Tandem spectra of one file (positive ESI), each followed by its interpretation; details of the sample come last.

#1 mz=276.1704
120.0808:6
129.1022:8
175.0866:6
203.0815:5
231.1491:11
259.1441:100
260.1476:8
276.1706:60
Ion C15H22N3O2+, likely [M+H]+ of C15H21N3O2; structure open. Likely class: Carboxylic acids and derivatives. It comes off at 0.6 min.
Possible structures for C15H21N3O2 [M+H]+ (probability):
- 3-(4-aminobutyl)-6-benzylpiperazine-2,5-dione, NCCCCC1NC(=O)C(Cc2ccccc2)NC1=O, p=39%
- other, p=61%
Peak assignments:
- 120.0808 C8H10N+
- 129.1022 C6H13N2O+
- 175.0866 C10H11N2O+
- 203.0815 C11H11N2O2+
- 231.1491 C14H19N2O+
- 259.1441 C15H19N2O2+
- 276.1706 C15H22N3O2+ precursor

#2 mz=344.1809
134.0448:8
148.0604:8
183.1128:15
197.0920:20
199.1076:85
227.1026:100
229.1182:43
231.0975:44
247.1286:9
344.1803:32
Ion C15H26N3O6+, likely [M+H]+ of C15H25N3O6; structure open. Likely class: Carboxylic acids and derivatives. It comes off at 0.7 min.
Possible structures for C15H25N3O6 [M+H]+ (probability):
- Pro-Glu-Val, CC(C)C(NC(=O)C(CCC(=O)O)NC(=O)C1CCCN1)C(=O)O, p=43%
- other, p=57%
Peak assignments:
- 134.0448 C4H8NO4+
- 148.0604 C5H10NO4+
- 183.1128 C9H15N2O2+
- 197.0920 C9H13N2O3+
- 199.1076 C9H15N2O3+
- 227.1026 C10H15N2O4+
- 229.1182 C10H17N2O4+
- 231.0975 C9H15N2O5+
- 247.1286 C10H19N2O5+
- 344.1803 C15H26N3O6+ precursor

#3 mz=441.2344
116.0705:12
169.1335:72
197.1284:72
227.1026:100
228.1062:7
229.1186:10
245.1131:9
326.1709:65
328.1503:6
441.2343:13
Ion C20H33N4O7+, likely [M+H]+ of C20H32N4O7; structure open. Likely class: Polypeptides. It comes off at 0.9 min.
Possible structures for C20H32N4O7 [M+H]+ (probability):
- CC(C)C(NC(=O)C1CCCN1)C(=O)NC(CCC(=O)O)C(=O)N1CCCC1C(=O)O (in silico), p=22%
- other, p=78%
Peak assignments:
- 116.0705 C5H10NO2+
- 169.1335 C9H17N2O+
- 197.1284 C10H17N2O2+
- 227.1026 C10H15N2O4+
- 229.1186 C10H17N2O4+
- 245.1131 C10H17N2O5+
- 326.1709 C15H24N3O5+
- 328.1503 C14H22N3O6+
- 441.2343 C20H33N4O7+ precursor

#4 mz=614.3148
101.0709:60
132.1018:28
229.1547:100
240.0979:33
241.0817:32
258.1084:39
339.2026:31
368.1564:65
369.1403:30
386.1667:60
Ion C26H44N7O10+, likely [M+H]+ of C26H43N7O10; structure open. Likely class: Polypeptides. It comes off at 1.6 min.
Peak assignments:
- 101.0709 C4H9N2O+
- 132.1018 C6H14NO2+
- 229.1547 C11H21N2O3+
- 241.0817 C10H13N2O5+
- 369.1403 C15H21N4O7+
- 386.1667 C15H24N5O7+

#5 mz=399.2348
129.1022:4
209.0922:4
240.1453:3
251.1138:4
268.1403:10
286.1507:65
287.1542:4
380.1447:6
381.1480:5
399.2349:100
Ion C17H31N6O5+, likely [M+H]+ of C17H30N6O5; structure open. It comes off at 1.7 min.
Peak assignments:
- 129.1022 C6H13N2O+
- 209.0922 C10H13N2O3+
- 240.1453 C10H18N5O2+
- 251.1138 C11H15N4O3+
- 268.1403 C11H18N5O3+
- 286.1507 C11H20N5O4+
- 399.2349 C17H31N6O5+ precursor

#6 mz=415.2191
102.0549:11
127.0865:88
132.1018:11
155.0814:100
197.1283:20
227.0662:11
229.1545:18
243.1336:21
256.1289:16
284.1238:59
Ion C18H31N4O7+, likely [M+H]+ of C18H30N4O7; structure open. Likely class: Polypeptides. It comes off at 1.8 min.
Peak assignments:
- 102.0549 C4H8NO2+
- 127.0865 C6H11N2O+
- 132.1018 C6H14NO2+
- 155.0814 C7H11N2O2+
- 197.1283 C10H17N2O2+
- 227.0662 C9H11N2O5+
- 229.1545 C11H21N2O3+
- 243.1336 C11H19N2O4+
- 256.1289 C11H18N3O4+
- 284.1238 C12H18N3O5+

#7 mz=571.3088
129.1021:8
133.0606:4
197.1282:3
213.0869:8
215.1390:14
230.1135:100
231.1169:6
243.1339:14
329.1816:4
Ion C25H43N6O9+, likely [M+H]+ of C25H42N6O9; structure open. Likely class: Polypeptides. It comes off at 1.9 min.
Possible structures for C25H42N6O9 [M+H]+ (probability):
- CCC(C)C(NC(=O)C(N)CCC(=O)O)C(=O)NC(C(=O)N1CCCC1C(=O)NC(CC(N)=O)C(=O)O)C(C)C, p=49%
- other, p=51%
Peak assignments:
- 129.1021 C6H13N2O+
- 213.0869 C9H13N2O4+
- 215.1390 C10H19N2O3+
- 230.1135 C9H16N3O4+
- 243.1339 C11H19N2O4+

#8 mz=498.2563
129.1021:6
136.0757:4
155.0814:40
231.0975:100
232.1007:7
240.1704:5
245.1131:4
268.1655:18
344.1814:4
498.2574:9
Ion C22H36N5O8+, likely [M+H]+ of C22H35N5O8; structure open. Likely class: Polypeptides. It comes off at 2.0 min.
Possible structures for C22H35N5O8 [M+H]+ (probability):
- CCC(C)C(NC(=O)C1CCCN1C(=O)CN)C(=O)N1CCCC1C(=O)NC(CC(=O)O)C(=O)O (in silico), p=6%
- CC(C)CC(NC(=O)C1CCCN1C(=O)CN)C(=O)N1CCCC1C(=O)NC(CC(=O)O)C(=O)O (in silico), p=4%
- other, p=90%
Peak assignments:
- 129.1021 C6H13N2O+
- 136.0757 C8H10NO+
- 155.0814 C7H11N2O2+
- 231.0975 C9H15N2O5+
- 240.1704 C12H22N3O2+
- 245.1131 C10H17N2O5+
- 268.1655 C13H22N3O3+
- 344.1814 C15H26N3O6+
- 498.2574 C22H36N5O8+ precursor

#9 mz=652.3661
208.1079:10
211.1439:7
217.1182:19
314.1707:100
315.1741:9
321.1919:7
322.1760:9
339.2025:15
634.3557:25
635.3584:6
Ion C30H50N7O9+, likely [M+H]+ of C30H49N7O9; structure open. Likely class: Polypeptides. It comes off at 2.0 min.
Possible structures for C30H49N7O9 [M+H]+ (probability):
- CC(C)CC(NC(=O)C1CCCN1C(=O)C(N)CCC(N)=O)C(=O)N1CCCC1C(=O)N1CCCC1C(=O)NC(C(=O)O)C(C)O (in silico), p=16%
- other, p=84%
Peak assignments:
- 208.1079 C10H14N3O2+
- 211.1439 C11H19N2O2+
- 217.1182 C9H17N2O4+
- 634.3557 C30H48N7O8+

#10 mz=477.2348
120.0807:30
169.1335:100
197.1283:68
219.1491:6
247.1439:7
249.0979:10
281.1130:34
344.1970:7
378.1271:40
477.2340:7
Ion C23H33N4O7+, likely [M+H]+ of C23H32N4O7; structure open. Likely class: Polypeptides. It comes off at 2.2 min.
Possible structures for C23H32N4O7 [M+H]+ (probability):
- CC(C)C(NC(=O)C1CCCN1)C(=O)NC(Cc1ccccc1)C(=O)NC(CC(=O)O)C(=O)O (in silico), p=17%
- other, p=83%
Peak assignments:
- 120.0807 C8H10N+
- 169.1335 C9H17N2O+
- 197.1283 C10H17N2O2+
- 219.1491 C13H19N2O+
- 247.1439 C14H19N2O2+
- 281.1130 C13H17N2O5+
- 344.1970 C19H26N3O3+
- 477.2340 C23H33N4O7+ precursor

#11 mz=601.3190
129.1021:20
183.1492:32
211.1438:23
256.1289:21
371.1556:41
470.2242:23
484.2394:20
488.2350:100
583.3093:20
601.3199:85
Ion C26H45N6O10+, likely [M+H]+ of C26H44N6O10; structure open. Likely class: Polypeptides. It comes off at 2.3 min.
Peak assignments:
- 129.1021 C6H13N2O+
- 183.1492 C10H19N2O+
- 211.1438 C11H19N2O2+
- 256.1289 C11H18N3O4+
- 371.1556 C15H23N4O7+
- 470.2242 C20H32N5O8+
- 484.2394 C21H34N5O8+
- 488.2350 C20H34N5O9+
- 583.3093 C26H43N6O9+
- 601.3199 C26H45N6O10+ precursor

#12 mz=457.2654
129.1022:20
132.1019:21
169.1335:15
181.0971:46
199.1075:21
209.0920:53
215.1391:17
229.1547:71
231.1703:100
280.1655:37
Ion C21H37N4O7+, likely [M+H]+ of C21H36N4O7; structure open. Likely class: Polypeptides. It comes off at 2.4 min.
Possible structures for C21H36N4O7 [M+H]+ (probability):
- CC(C)CC(NC(=O)C(NC(=O)C1CCCN1C(=O)C(N)CCC(=O)O)C(C)C)C(=O)O (in silico), p=7%
- CCC(C)C(NC(=O)C(NC(=O)C1CCCN1C(=O)C(N)CCC(=O)O)C(C)C)C(=O)O (in silico), p=4%
- other, p=89%
Peak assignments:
- 129.1022 C6H13N2O+
- 132.1019 C6H14NO2+
- 169.1335 C9H17N2O+
- 181.0971 C9H13N2O2+
- 199.1075 C9H15N2O3+
- 209.0920 C10H13N2O3+
- 215.1391 C10H19N2O3+
- 229.1547 C11H21N2O3+
- 231.1703 C11H23N2O3+
- 280.1655 C14H22N3O3+

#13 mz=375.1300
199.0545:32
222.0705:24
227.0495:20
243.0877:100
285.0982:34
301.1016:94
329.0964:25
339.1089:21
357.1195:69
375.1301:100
Ion C17H19N4O6+, likely [M+H]+ of C17H18N4O6; structure open. Likely class: Pteridines and derivatives. It comes off at 2.4 min.
Possible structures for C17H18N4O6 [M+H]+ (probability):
- Vitamin B2 aldehyde, Cc1cc2nc3c(=O)[nH]c(=O)nc-3n(CC(O)C(O)C(O)C=O)c2cc1C, p=20%
- Cc1cc2nc3c(=O)[nH]c(=O)nc-3n(CC3OC(O)C(O)C3O)c2cc1C, p=6%
- other, p=74%
Peak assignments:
- 243.0877 C12H11N4O2+
- 285.0982 C14H13N4O3+
- 339.1089 C17H15N4O4+
- 357.1195 C17H17N4O5+
- 375.1301 C17H19N4O6+ precursor

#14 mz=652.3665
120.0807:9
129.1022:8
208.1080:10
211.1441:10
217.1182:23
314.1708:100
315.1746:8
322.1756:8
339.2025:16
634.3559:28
Ion C30H50N7O9+, likely [M+H]+ of C30H49N7O9; structure open. Likely class: Polypeptides. It comes off at 2.5 min.
Possible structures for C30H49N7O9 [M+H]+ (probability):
- CC(C)CC(NC(=O)C1CCCN1C(=O)C(N)CCC(N)=O)C(=O)N1CCCC1C(=O)N1CCCC1C(=O)NC(C(=O)O)C(C)O (in silico), p=16%
- other, p=84%
Peak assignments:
- 120.0807 C8H10N+
- 129.1022 C6H13N2O+
- 208.1080 C10H14N3O2+
- 211.1441 C11H19N2O2+
- 217.1182 C9H17N2O4+
- 322.1756 C16H24N3O4+
- 634.3559 C30H48N7O8+

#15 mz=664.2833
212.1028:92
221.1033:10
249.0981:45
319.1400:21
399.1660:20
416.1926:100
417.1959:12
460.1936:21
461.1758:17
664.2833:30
Ion C31H38N9O8+, likely [M+H]+ of C31H37N9O8; structure open. Likely class: Carboxylic acids and derivatives. It comes off at 2.5 min.
Peak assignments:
- 212.1028 C9H14N3O3+
- 221.1033 C10H13N4O2+
- 460.1936 C20H26N7O6+
- 664.2833 C31H38N9O8+ precursor

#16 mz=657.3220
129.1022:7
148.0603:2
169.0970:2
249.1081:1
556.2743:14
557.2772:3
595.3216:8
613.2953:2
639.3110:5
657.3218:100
Ion C30H46N6NaO9+, likely [M+Na]+ of C30H46N6O9; structure open. It comes off at 2.7 min.
Peak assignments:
- 129.1022 C6H13N2O+
- 169.0970 C8H13N2O2+
- 595.3216 C29H44N6NaO6+
- 639.3110 C30H44N6NaO8+
- 657.3218 C30H46N6NaO9+ precursor

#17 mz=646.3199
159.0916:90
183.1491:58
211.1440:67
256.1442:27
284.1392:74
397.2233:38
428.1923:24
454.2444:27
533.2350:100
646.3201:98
Ion C30H44N7O9+, likely [M+H]+ of C30H43N7O9; structure open. Likely class: Polypeptides. It comes off at 2.8 min.
Peak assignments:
- 159.0916 C10H11N2+
- 183.1491 C10H19N2O+
- 211.1440 C11H19N2O2+
- 256.1442 C15H18N3O+
- 284.1392 C16H18N3O2+
- 533.2350 C24H33N6O8+
- 646.3201 C30H44N7O9+ precursor

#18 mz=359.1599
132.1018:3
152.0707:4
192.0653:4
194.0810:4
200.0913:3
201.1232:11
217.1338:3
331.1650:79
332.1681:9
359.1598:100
Ion C19H23N2O5+, likely [M+H]+ of C19H22N2O5; structure open. It comes off at 2.8 min.
Peak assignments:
- 152.0707 C8H10NO2+
- 192.0653 C10H10NO3+
- 194.0810 C10H12NO3+
- 201.1232 C9H17N2O3+
- 331.1650 C18H23N2O4+
- 359.1598 C19H23N2O5+ precursor

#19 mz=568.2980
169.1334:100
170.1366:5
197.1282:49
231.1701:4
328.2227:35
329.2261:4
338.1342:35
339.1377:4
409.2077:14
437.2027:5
Ion C26H42N5O9+, likely [M+H]+ of C26H41N5O9; structure open. Likely class: Polypeptides. It comes off at 3.0 min.
Possible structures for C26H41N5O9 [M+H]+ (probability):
- CC(C)CC(NC(=O)C(NC(=O)C1CCCN1C(=O)C(CCC(=O)O)NC(=O)C1CCC(=O)N1)C(C)C)C(=O)O (in silico), p=8%
- CCC(C)C(NC(=O)C(NC(=O)C1CCCN1C(=O)C(CCC(=O)O)NC(=O)C1CCC(=O)N1)C(C)C)C(=O)O (in silico), p=3%
- other, p=89%
Peak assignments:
- 169.1334 C9H17N2O+
- 197.1282 C10H17N2O2+
- 231.1701 C11H23N2O3+
- 328.2227 C16H30N3O4+
- 338.1342 C15H20N3O6+
- 409.2077 C19H29N4O6+
- 437.2027 C20H29N4O7+

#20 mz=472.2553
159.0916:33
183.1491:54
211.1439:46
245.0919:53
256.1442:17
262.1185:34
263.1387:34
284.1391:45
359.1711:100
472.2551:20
Ion C24H34N5O5+, likely [M+H]+ of C24H33N5O5; structure open. Likely class: Polypeptides. It comes off at 3.1 min.
Possible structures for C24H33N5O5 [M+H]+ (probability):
- CC(C)CC(N)C(=O)N1CCCC1C(=O)NC(Cc1c[nH]c2ccccc12)C(=O)NCC(=O)O (in silico), p=5%
- CCC(C)C(N)C(=O)N1CCCC1C(=O)NC(Cc1c[nH]c2ccccc12)C(=O)NCC(=O)O (in silico), p=5%
- other, p=90%
Peak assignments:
- 159.0916 C10H11N2+
- 183.1491 C10H19N2O+
- 211.1439 C11H19N2O2+
- 245.0919 C13H13N2O3+
- 256.1442 C15H18N3O+
- 262.1185 C13H16N3O3+
- 263.1387 C14H19N2O3+
- 284.1391 C16H18N3O2+
- 359.1711 C18H23N4O4+
- 472.2551 C24H34N5O5+ precursor

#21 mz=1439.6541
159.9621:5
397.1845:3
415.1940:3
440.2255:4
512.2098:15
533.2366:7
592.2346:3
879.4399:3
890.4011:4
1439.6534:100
No confident match or formula. It comes off at 3.2 min.

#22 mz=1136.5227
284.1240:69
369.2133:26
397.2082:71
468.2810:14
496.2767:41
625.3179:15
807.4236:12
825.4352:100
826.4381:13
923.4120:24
No confident match or formula. It comes off at 3.3 min.

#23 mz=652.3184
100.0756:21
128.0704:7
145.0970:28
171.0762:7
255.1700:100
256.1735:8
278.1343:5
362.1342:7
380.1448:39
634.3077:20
Ion C36H44F2N3O6+; neutral C36H43F2N3O6, RDBE 16; structure open. It comes off at 3.5 min.
Peak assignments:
- 100.0756 C5H10NO+
- 128.0704 C6H10NO2+
- 145.0970 C6H13N2O2+
- 171.0762 C7H11N2O3+
- 255.1700 C13H23N2O3+
- 380.1448 C23H20F2NO2+
- 634.3077 C36H42F2N3O5+

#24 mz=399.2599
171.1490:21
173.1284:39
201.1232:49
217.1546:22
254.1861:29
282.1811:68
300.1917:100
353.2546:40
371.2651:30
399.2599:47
Ion C19H35N4O5+, likely [M+H]+ of C19H34N4O5; structure open. It comes off at 3.6 min.
Peak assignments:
- 171.1490 C9H19N2O+
- 173.1284 C8H17N2O2+
- 201.1232 C9H17N2O3+
- 217.1546 C10H21N2O3+
- 254.1861 C13H24N3O2+
- 282.1811 C14H24N3O3+
- 300.1917 C14H26N3O4+
- 353.2546 C18H33N4O3+
- 371.2651 C18H35N4O4+
- 399.2599 C19H35N4O5+ precursor

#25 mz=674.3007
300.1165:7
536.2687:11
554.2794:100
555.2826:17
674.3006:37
No confident match or formula. It comes off at 3.6 min.

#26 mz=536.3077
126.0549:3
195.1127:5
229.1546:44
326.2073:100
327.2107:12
Ion C26H42N5O7+, likely [M+H]+ of C26H41N5O7; structure open. Likely class: Polypeptides. It comes off at 3.9 min.
Possible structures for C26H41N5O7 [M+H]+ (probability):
- CCC(C)C(NC(=O)C1CCCN1C(=O)C1CCCN1C(=O)C(NC(=O)C1CCC(=O)N1)C(C)C)C(=O)O (in silico), p=10%
- CC(C)CC(NC(=O)C1CCCN1C(=O)C1CCCN1C(=O)C(NC(=O)C1CCC(=O)N1)C(C)C)C(=O)O (in silico), p=6%
- other, p=84%
Peak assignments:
- 195.1127 C10H15N2O2+
- 229.1546 C11H21N2O3+
- 326.2073 C16H28N3O4+

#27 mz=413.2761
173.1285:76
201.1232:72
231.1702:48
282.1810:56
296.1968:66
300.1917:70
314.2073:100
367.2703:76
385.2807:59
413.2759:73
Ion C20H37N4O5+, likely [M+H]+ of C20H36N4O5; structure open. Likely class: Carboxylic acids and derivatives. It comes off at 4.0 min.
Peak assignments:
- 173.1285 C8H17N2O2+
- 201.1232 C9H17N2O3+
- 231.1702 C11H23N2O3+
- 282.1810 C14H24N3O3+
- 296.1968 C15H26N3O3+
- 300.1917 C14H26N3O4+
- 314.2073 C15H28N3O4+
- 367.2703 C19H35N4O3+
- 385.2807 C19H37N4O4+
- 413.2759 C20H37N4O5+ precursor

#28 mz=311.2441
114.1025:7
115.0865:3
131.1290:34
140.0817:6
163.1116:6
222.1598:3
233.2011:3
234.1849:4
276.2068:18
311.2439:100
Ion C16H31N4O2+, likely [M+H]+ of C16H30N4O2; structure open. It comes off at 4.2 min.
Peak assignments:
- 114.1025 C5H12N3+
- 115.0865 C5H11N2O+
- 131.1290 C5H15N4+
- 140.0817 C6H10N3O+
- 163.1116 C11H15O+
- 222.1598 C12H20N3O+
- 233.2011 C15H25N2+
- 234.1849 C15H24NO+
- 276.2068 C16H26N3O+
- 311.2439 C16H31N4O2+ precursor

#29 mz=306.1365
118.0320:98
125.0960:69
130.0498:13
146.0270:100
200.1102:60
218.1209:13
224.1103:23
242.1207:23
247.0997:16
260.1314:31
Ion C13H24NO5S+, likely [M+H]+ of C13H23NO5S; structure open. Likely class: Carboxylic acids and derivatives. It comes off at 4.3 min.
Peak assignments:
- 118.0320 C4H8NOS+
- 125.0960 C8H13O+
- 130.0498 C5H8NO3+
- 146.0270 C5H8NO2S+
- 200.1102 C10H18NOS+
- 218.1209 C10H20NO2S+
- 224.1103 C12H18NOS+
- 242.1207 C12H20NO2S+
- 247.0997 C11H19O4S+
- 260.1314 C12H22NO3S+

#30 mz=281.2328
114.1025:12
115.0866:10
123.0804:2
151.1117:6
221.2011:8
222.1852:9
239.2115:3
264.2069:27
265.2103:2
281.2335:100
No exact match. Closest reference: a known compound, CCCCCCCCCC(=O)NCCCCN=C(N)N ([M+H]+ 285.2649), shifted by -4.0313 (-H4). Formula C15H28N4O, [M+H]+. Probably four fewer hydrogens (two more double bonds or rings); the site is not known. The link is tentative. It comes off at 4.6 min.
Peak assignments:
- 114.1025 C5H12N3+
- 115.0866 C5H11N2O+
- 151.1117 C10H15O+
- 221.2011 C14H25N2+
- 222.1852 C14H24NO+
- 239.2115 C14H27N2O+
- 264.2069 C15H26N3O+
- 281.2335 C15H29N4O+ precursor

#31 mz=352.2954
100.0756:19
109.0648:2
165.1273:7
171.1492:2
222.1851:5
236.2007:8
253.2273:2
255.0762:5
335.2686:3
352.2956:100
Ion C20H38N3O2+, likely [M+H]+ of C20H37N3O2; structure open. It comes off at 4.8 min.
Peak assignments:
- 100.0756 C5H10NO+
- 109.0648 C7H9O+
- 165.1273 C11H17O+
- 171.1492 C9H19N2O+
- 222.1851 C14H24NO+
- 236.2007 C15H26NO+
- 253.2273 C15H29N2O+
- 335.2686 C20H35N2O2+
- 352.2956 C20H38N3O2+ precursor

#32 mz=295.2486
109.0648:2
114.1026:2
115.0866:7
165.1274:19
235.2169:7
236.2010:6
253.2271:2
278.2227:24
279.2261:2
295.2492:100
Ion C16H31N4O+, likely [M+H]+ of C16H30N4O; structure open. It comes off at 5.0 min.
Peak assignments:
- 109.0648 C7H9O+
- 114.1026 C5H12N3+
- 115.0866 C5H11N2O+
- 165.1274 C11H17O+
- 235.2169 C15H27N2+
- 236.2010 C15H26NO+
- 253.2271 C15H29N2O+
- 278.2227 C16H28N3O+
- 295.2492 C16H31N4O+ precursor

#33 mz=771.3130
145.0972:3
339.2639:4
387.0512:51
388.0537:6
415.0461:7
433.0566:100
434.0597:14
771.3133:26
Unknown. It comes off at 7.7 min.

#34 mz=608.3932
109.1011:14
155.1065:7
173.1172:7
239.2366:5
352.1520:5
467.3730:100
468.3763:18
Ion formula C30H59NO9P+; adduct and structure open. Likely class: Glycerophospholipids. It comes off at 7.9 min.
Peak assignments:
- 109.1011 C8H13+
- 155.1065 C9H15O2+
- 173.1172 C9H17O3+
- 239.2366 C16H31O+
- 352.1520 C14H27NO7P+
- 467.3730 C28H51O5+

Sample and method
Organism: Streptomyces sp.
Instrument: Q Exactive
Material: culture extract
Extract: methanol
Method: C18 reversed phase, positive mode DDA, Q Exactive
Medium: ISP-2 agar
Time: 14 days
Data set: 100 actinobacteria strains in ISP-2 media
